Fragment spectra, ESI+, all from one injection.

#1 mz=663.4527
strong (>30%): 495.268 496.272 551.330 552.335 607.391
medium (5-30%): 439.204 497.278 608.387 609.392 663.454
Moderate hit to Tris(2,4-di-tert-butylphenyl)phosphate, CC(C)(C)c1cc(C(C)(C)C)ccc1OP(=O)(Oc1ccc(C(C)(C)C)cc1C(C)(C)C)Oc1ccc(C(C)(C)C)cc1C(C)(C)C; C42H63O4P as [M+H]+. The formula is firmer than the structure. Class: Organic acids and derivatives / Organic phosphoric acids and derivatives. Eluted at 12.9 min.
Annotated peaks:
  663.454 C42H64O4P+ precursor
  607.391 C38H56O4P+
  551.330 C34H48O4P+
  497.278 C30H42O4P+
  495.268 C30H40O4P+
  439.204 C26H32O4P+

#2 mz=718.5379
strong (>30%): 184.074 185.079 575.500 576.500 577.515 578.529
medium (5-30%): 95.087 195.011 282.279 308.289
The ion is C39H77NO8P+. Likely class: Glycerophospholipids. Eluted at 13.3 min.
Annotated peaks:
  578.529 C33H73NO4P+
  576.500 C36H66NO4+
  282.279 C18H36NO+
  184.074 C5H15NO4P+
  95.087 C7H11+

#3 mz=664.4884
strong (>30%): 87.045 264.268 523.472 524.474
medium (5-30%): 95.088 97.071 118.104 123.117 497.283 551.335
Level 3: PE 30:0 | C35H70NO8P | [M+H]+. Eluted at 9.6 min.
Annotated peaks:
  523.472 C33H63O4+
  264.268 C18H34N+
  123.117 C9H15+
  87.045 C4H7O2+

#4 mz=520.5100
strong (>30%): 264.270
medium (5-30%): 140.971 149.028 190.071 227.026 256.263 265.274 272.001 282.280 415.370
ceramide; Cer 18:1;O2/16:0; C34H67NO3; [M+H-H2O]+. Eluted at 12.5 min.
Annotated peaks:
  282.280 C18H36NO+
  264.270 C18H34N+
  256.263 C16H34NO+

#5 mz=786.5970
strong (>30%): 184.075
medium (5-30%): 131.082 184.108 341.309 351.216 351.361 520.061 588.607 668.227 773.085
phosphatidylcholine; PC 36:2; C44H84NO8P; [M+H]+. Eluted at 7.2 min.
Annotated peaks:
  588.607 C40H78NO+
  351.361 C24H47O+
  351.216 C20H31O5+
  184.075 C12H10NO+

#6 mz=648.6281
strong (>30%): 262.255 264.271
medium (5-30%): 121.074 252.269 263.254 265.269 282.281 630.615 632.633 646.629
Lipid: Cer 42:2;O2 (C42H81NO3, [M+H]+). Eluted at 10.3 min.
Annotated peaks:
  630.615 C42H80NO2+
  282.281 C18H36NO+
  264.271 C18H34N+
  262.255 C18H32N+
  252.269 C17H34N+

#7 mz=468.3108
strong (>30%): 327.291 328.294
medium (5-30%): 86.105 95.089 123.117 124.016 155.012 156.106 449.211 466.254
Level 3: LPE 17:0 | C22H46NO7P | [M+H]+. Eluted at 7.0 min.
Annotated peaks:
  327.291 C20H39O3+
  124.016 C2H7NO3P+
  123.117 C9H15+

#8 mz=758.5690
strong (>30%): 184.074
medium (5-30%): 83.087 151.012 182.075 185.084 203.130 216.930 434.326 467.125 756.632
Fragments are those of a phosphatidylcholine. Mass fits PC 34:2, C42H80NO8P, as [M+H]+. Eluted at 12.6 min.
Annotated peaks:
  434.326 C26H44NO4+
  83.087 C6H11+

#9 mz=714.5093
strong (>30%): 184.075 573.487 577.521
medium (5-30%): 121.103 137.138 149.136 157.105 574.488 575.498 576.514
The ion is C39H73NO8P+. Likely class: Glycerophospholipids. Eluted at 9.6 min.
Annotated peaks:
  577.521 C37H69O4+
  573.487 C37H65O4+

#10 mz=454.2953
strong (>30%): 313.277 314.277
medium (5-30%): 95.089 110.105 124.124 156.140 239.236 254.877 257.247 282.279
[M+H]+ of LPE 16:0, C21H44NO7P (rule-based lipid annotation). Eluted at 6.6 min.
Annotated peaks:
  282.279 C18H36NO+
  257.247 C16H33O2+
  239.236 C16H31O+

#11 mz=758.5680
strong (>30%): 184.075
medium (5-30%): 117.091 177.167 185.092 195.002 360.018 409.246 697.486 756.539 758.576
Lipid: PC 34:2 (C42H80NO8P, [M+H]+). Only the total of carbons and double bonds is known. Eluted at 12.0 min.
Annotated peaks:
  758.576 C42H81NO8P+ precursor
  185.092 C6H18O4P+
  117.091 C6H13O2+

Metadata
Species named by the depositors: Homo sapiens
Instrument: maXis
Preparation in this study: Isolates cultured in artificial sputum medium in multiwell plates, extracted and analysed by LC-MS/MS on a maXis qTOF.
Material: culture
Medium: artificial sputum medium
Title: CF Strains ASM Media
Keywords: Cystic Fibrosis, isolates, pathogen
